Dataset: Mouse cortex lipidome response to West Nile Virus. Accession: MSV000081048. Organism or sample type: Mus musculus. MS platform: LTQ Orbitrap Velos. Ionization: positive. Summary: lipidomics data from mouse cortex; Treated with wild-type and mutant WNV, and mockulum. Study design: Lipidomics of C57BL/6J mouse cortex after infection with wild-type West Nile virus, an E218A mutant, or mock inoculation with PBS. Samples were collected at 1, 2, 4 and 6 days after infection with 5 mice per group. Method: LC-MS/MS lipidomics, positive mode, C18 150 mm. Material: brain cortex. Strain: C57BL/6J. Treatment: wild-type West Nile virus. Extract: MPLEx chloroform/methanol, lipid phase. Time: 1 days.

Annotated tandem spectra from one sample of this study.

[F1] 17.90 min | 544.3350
544.3359=7.6 [C26H52NNaO7P+ (precursor)]
485.2626=51.6 [C23H43NaO7P+ (C3H9N lost)]
339.2886=54.2 [C21H39O3+]
184.0730=4.1
146.9814=100.0 [C2H5NaO4P+]
Result: Likely formula C26H52NO7P ([M+Na]+, ion C26H52NNaO7P+). Class: Glycerophospholipids.

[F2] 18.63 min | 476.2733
476.2735=14.8 [C21H44NNaO7P+ (precursor)]
433.2314=100.0 [C19H39NaO7P+ (C2H5N lost)]
415.2214=13.9 [C19H37NaO6P+ (C2H7NO lost)]
313.2730=5.1 [C19H37O3+ (C2H7NNaO4P lost)]
Result: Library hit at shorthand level: LPE 16:0 | C21H44NO7P | [M+Na]+. Compound class: lysophosphatidylethanolamine.

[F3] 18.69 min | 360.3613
360.3617=35.0 [C25H46N+ (precursor)]
240.2682=23.2 [C16H34N+ (C9H12 lost)]
119.0853=100.0 [C9H11+]
Result: Likely formula C25H46N ([M]+, ion C25H46N+). Class: Benzene and substituted derivatives.
Candidates for C25H46N [M]+, with the chance of each: 0.60 (4-ethylphenyl)methyl-dimethyl-tetradecylazanium, CCCCCCCCCCCCCC[N+](C)(C)Cc1ccc(CC)cc1 | 0.40 other

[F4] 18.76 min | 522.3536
522.3548=17.9 [C26H53NO7P+ (precursor)]
504.3441=9.8 [C26H51NO6P+ (H2O lost)]
184.0730=100.0 [C5H15NO4P+]
104.1069=53.9 [C5H14NO+]
Result: lysophosphatidylcholine; LPC 18:1; C26H52NO7P; [M+H]+.

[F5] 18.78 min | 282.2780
282.2789=100.0 [C18H36NO+ (precursor)]
265.2523=22.7 [C18H33O+ (NH3 lost)]
247.2418=21.7 [C18H31+ (H2O + NH3 lost)]
177.1636=2.6
163.1479=3.7
156.1381=2.7 [C9H18NO+ (C9H18 lost)]
149.1324=5.0 [C11H17+ (C7H19NO lost)]
142.1224=3.5 [C8H16NO+ (C10H20 lost)]
135.1167=6.1 [C10H15+ (C8H21NO lost)]
128.1068=4.8 [C7H14NO+ (C11H22 lost)]
123.1167=2.9 [C9H15+ (C9H21NO lost)]
121.1011=3.4 [C9H13+ (C9H23NO lost)]
114.0913=5.8 [C6H12NO+ (C12H24 lost)]
111.1168=5.1 [C8H15+ (C10H21NO lost)]
109.1011=4.0 [C8H13+ (C10H23NO lost)]
100.0756=2.7 [C5H10NO+ (C13H26 lost)]
97.1012=7.0 [C7H13+ (C11H23NO lost)]
95.0855=4.2 [C7H11+ (C11H25NO lost)]
Result: Composition C18H36NO+; not identified further. Class: Fatty Acyls.

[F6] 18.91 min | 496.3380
496.3385=16.7 [C24H51NO7P+ (precursor)]
478.3282=7.9 [C24H49NO6P+ (H2O lost)]
184.0729=100.0 [C5H15NO4P+]
104.1068=48.9 [C5H14NO+]
Result: Lipid: LPC 16:0 (C24H50NO7P, [M+H]+).

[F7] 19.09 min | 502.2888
459.2467=35.6 [C21H41NaO7P+ (C2H5N lost)]
361.2705=8.9 [C21H38NaO3+ (C2H8NO4P lost)]
339.2885=100.0 [C21H39O3+ (C2H7NNaO4P lost)]
195.0022=4.4 [C3H9NaO6P+]
164.0078=47.6 [C2H8NNaO4P+]
120.9658=52.5
Result: Likely formula C23H46NO7P ([M+Na]+, ion C23H46NNaO7P+). Class: Glycerophospholipids.

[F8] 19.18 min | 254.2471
254.2473=100.0 [C16H32NO+ (precursor)]
237.2209=38.1 [C16H29O+ (NH3 lost)]
219.2104=52.7 [C16H27+ (H2O + NH3 lost)]
163.1479=13.0
149.1323=19.7
139.1115=9.3 [C9H15O+ (C7H17N lost)]
135.1167=21.9 [C10H15+ (C6H17NO lost)]
128.1068=14.4 [C7H14NO+ (C9H18 lost)]
125.0959=10.5 [C8H13O+ (C8H19N lost)]
123.1166=11.1 [C9H15+ (C7H17NO lost)]
121.1010=15.3 [C9H13+ (C7H19NO lost)]
114.0912=20.6 [C6H12NO+ (C10H20 lost)]
111.1167=11.4 [C8H15+ (C8H17NO lost)]
111.0803=10.5 [C7H11O+ (C9H21N lost)]
109.1011=13.4 [C8H13+ (C8H19NO lost)]
100.0756=13.2 [C5H10NO+ (C11H22 lost)]
97.1011=25.2 [C7H13+ (C9H19NO lost)]
95.0855=13.5 [C7H11+ (C9H21NO lost)]
Result: Likely formula C16H31NO ([M+H]+, ion C16H32NO+). Class: Fatty Acyls.

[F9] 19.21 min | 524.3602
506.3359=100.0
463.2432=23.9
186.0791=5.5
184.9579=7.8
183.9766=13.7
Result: No annotation.

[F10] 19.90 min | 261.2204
261.2206=100.0 [C18H29O+ (precursor)]
243.2102=26.0 [C18H27+ (H2O lost)]
187.1473=3.5 [C14H19+ (C4H10O lost)]
173.1320=5.0 [C13H17+ (C5H12O lost)]
163.1476=8.2 [C12H19+ (C6H10O lost)]
161.1320=5.9 [C12H17+ (C6H12O lost)]
159.1164=4.8 [C12H15+ (C6H14O lost)]
149.1321=11.5 [C11H17+ (C7H12O lost)]
147.1165=4.4 [C11H15+ (C7H14O lost)]
145.1008=4.8 [C11H13+ (C7H16O lost)]
135.1165=13.8 [C10H15+ (C8H14O lost)]
133.1008=4.5 [C10H13+ (C8H16O lost)]
131.0851=3.7 [C10H11+ (C8H18O lost)]
121.1009=13.0 [C9H13+ (C9H16O lost)]
109.1009=3.9 [C8H13+ (C10H16O lost)]
107.0853=8.3 [C8H11+ (C10H18O lost)]
95.0854=4.7 [C7H11+ (C11H18O lost)]
93.0697=6.8 [C7H9+ (C11H20O lost)]
Result: Composition C18H29O+; not identified further.

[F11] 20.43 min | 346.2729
346.2761=100.0 [C22H36NO2+ (precursor)]
328.2586=24.8
298.3098=47.3
282.3243=18.1
173.1304=20.9
133.1000=26.4 [C10H13+]
122.0810=30.9
121.1000=29.1 [C9H13+]
119.0852=41.3 [C9H11+]
108.0441=63.5 [C6H6NO+]
105.0696=32.3 [C8H9+]
94.0101=18.4
Result: Composition C22H36NO2+; not identified further.
Candidates for C22H35NO2 [M+H]+, with the chance of each: 0.39 Dihydroatisine, C=C1C2CCC3(CCC4C5(C)CCCC4(CN(CCO)C5)C3C2)C1O | 0.16 C=CCC1(O)CCC2C3CCC4N(C)C(=O)CCC4(C)C3CCC21C | 0.04 C=C1C2CCC3(CCC4C5(C)CCCC4(CN(CC)C5)C3C2O)C1O | 0.41 other

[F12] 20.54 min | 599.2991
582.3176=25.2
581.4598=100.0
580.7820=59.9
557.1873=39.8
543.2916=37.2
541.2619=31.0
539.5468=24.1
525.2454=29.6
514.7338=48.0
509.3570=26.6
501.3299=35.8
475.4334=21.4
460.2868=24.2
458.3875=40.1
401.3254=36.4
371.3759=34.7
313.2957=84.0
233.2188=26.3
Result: No confident match or formula.

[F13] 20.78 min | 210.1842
210.1848=100.0 [C13H24NO+ (precursor)]
193.1583=44.7 [C13H21O+ (NH3 lost)]
175.1478=32.3 [C13H19+ (H2O + NH3 lost)]
151.1479=4.5 [C11H19+ (C2H5NO lost)]
149.1322=2.2 [C11H17+ (C2H7NO lost)]
147.1166=2.4 [C11H15+ (C2H9NO lost)]
135.1166=2.1 [C10H15+ (C3H9NO lost)]
133.1009=3.2 [C10H13+ (C3H11NO lost)]
128.1068=3.4 [C7H14NO+ (C6H10 lost)]
119.0853=2.8
114.0911=4.9 [C6H12NO+ (C7H12 lost)]
109.1010=7.4 [C8H13+ (C5H11NO lost)]
100.0756=2.0 [C5H10NO+ (C8H14 lost)]
95.0854=8.2 [C7H11+ (C6H13NO lost)]
Result: Composition C13H24NO+; not identified further.

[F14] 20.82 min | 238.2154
238.2161=100.0 [C15H28NO+ (precursor)]
221.1897=38.6 [C15H25O+ (NH3 lost)]
220.0884=10.7
207.0568=11.1
203.1791=33.8 [C15H23+ (H2O + NH3 lost)]
179.1793=2.9 [C13H23+ (C2H5NO lost)]
179.0619=5.4
156.1381=3.2 [C9H18NO+ (C6H10 lost)]
147.1167=3.6
142.1224=4.8 [C8H16NO+ (C7H12 lost)]
137.1322=4.1 [C10H17+ (C5H11NO lost)]
128.1068=4.3 [C7H14NO+ (C8H14 lost)]
125.0150=4.1
123.1167=6.9 [C9H15+ (C6H13NO lost)]
121.1010=6.1 [C9H13+ (C6H15NO lost)]
114.0912=3.2 [C6H12NO+ (C9H16 lost)]
109.1010=5.8 [C8H13+ (C7H15NO lost)]
95.0855=4.8 [C7H11+ (C8H17NO lost)]
Result: Composition C15H28NO+; not identified further.

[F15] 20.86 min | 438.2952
438.2968=17.0 [C21H45NO6P+ (precursor)]
420.2861=18.8 [C21H43NO5P+ (H2O lost)]
364.2600=11.2 [C18H39NO4P+ (C3H6O2 lost)]
284.2942=42.4 [C18H38NO+ (C3H7O5P lost)]
266.2837=100.0 [C18H36N+ (C3H9O6P lost)]
Result: [M+H]+ of LPE O-16:1, C21H44NO6P; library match, given at the level the spectrum supports. Compound class: ether lysophosphatidylethanolamine.

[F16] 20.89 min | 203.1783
203.1791=100.0 [C15H23+ (precursor)]
175.1479=2.0 [C13H19+ (C2H4 lost)]
161.1322=6.3 [C12H17+ (C3H6 lost)]
147.1166=12.8 [C11H15+ (C4H8 lost)]
135.1166=1.7 [C10H15+ (C5H8 lost)]
133.1010=14.1 [C10H13+ (C5H10 lost)]
123.1166=0.6 [C9H15+ (C6H8 lost)]
121.1010=5.4 [C9H13+ (C6H10 lost)]
119.0854=8.3 [C9H11+ (C6H12 lost)]
109.1011=2.2 [C8H13+ (C7H10 lost)]
107.0854=2.5 [C8H11+ (C7H12 lost)]
105.0698=4.5 [C8H9+ (C7H14 lost)]
95.0855=2.3 [C7H11+ (C8H12 lost)]
93.0699=1.1 [C7H9+ (C8H14 lost)]
91.0542=1.7 [C7H7+ (C8H16 lost)]
Result: Composition C15H23+; not identified further.

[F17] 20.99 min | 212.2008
212.2006=100.0 [C13H26NO+ (precursor)]
195.1743=28.5 [C13H23O+ (NH3 lost)]
177.1636=33.0 [C13H21+ (H2O + NH3 lost)]
156.1381=3.0 [C9H18NO+ (C4H8 lost)]
142.1224=3.9 [C8H16NO+ (C5H10 lost)]
139.1115=2.7 [C9H15O+ (C4H11N lost)]
135.1167=3.3 [C10H15+ (C3H11NO lost)]
128.1068=5.5 [C7H14NO+ (C6H12 lost)]
125.0960=3.1 [C8H13O+ (C5H13N lost)]
121.1011=5.2
114.0913=6.3 [C6H12NO+ (C7H14 lost)]
111.1168=3.1 [C8H15+ (C5H11NO lost)]
111.0804=2.9
109.1011=2.3 [C8H13+ (C5H13NO lost)]
107.0855=2.2 [C8H11+ (C5H15NO lost)]
100.0756=3.3 [C5H10NO+ (C8H16 lost)]
97.1012=5.9 [C7H13+ (C6H13NO lost)]
95.0855=3.8 [C7H11+ (C6H15NO lost)]
Result: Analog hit: delta-Tridecalactone | CCCCCCCCC1CCCC(=O)O1 | [M+H]+ | delta -0.9840 | +HN -O. (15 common, 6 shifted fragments) Formula C13H25NO, [M+H]+. Likely change: O replaced by NH (such as acid to amide). The link is tentative.

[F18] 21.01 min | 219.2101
219.2103=100.0 [C16H27+ (precursor)]
177.1635=3.1 [C13H21+ (C3H6 lost)]
163.1478=6.3 [C12H19+ (C4H8 lost)]
149.1322=9.5 [C11H17+ (C5H10 lost)]
137.1321=1.8 [C10H17+ (C6H10 lost)]
135.1166=14.1 [C10H15+ (C6H12 lost)]
123.1166=2.1 [C9H15+ (C7H12 lost)]
121.1010=18.0 [C9H13+ (C7H14 lost)]
109.1010=2.4 [C8H13+ (C8H14 lost)]
107.0854=15.6 [C8H11+ (C8H16 lost)]
95.0854=2.6 [C7H11+ (C9H16 lost)]
93.0698=10.7 [C7H9+ (C9H18 lost)]
91.0541=1.3 [C7H7+ (C9H20 lost)]
Result: Composition C16H27+; not identified further.

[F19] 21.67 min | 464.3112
464.3126=24.6 [C23H47NO6P+ (precursor)]
446.3021=23.6 [C23H45NO5P+ (H2O lost)]
390.2759=13.5 [C20H41NO4P+ (C3H6O2 lost)]
310.3099=50.5 [C20H40NO+ (C3H7O5P lost)]
292.2994=100.0 [C20H38N+ (C3H9O6P lost)]
155.0100=4.5 [C3H8O5P+]
Result: Lipid LPE O-18:2 (C23H46NO6P, [M+H]+); chains and positions are not fixed.

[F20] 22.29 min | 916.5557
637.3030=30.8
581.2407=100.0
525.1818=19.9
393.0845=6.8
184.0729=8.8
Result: No confident match or formula.
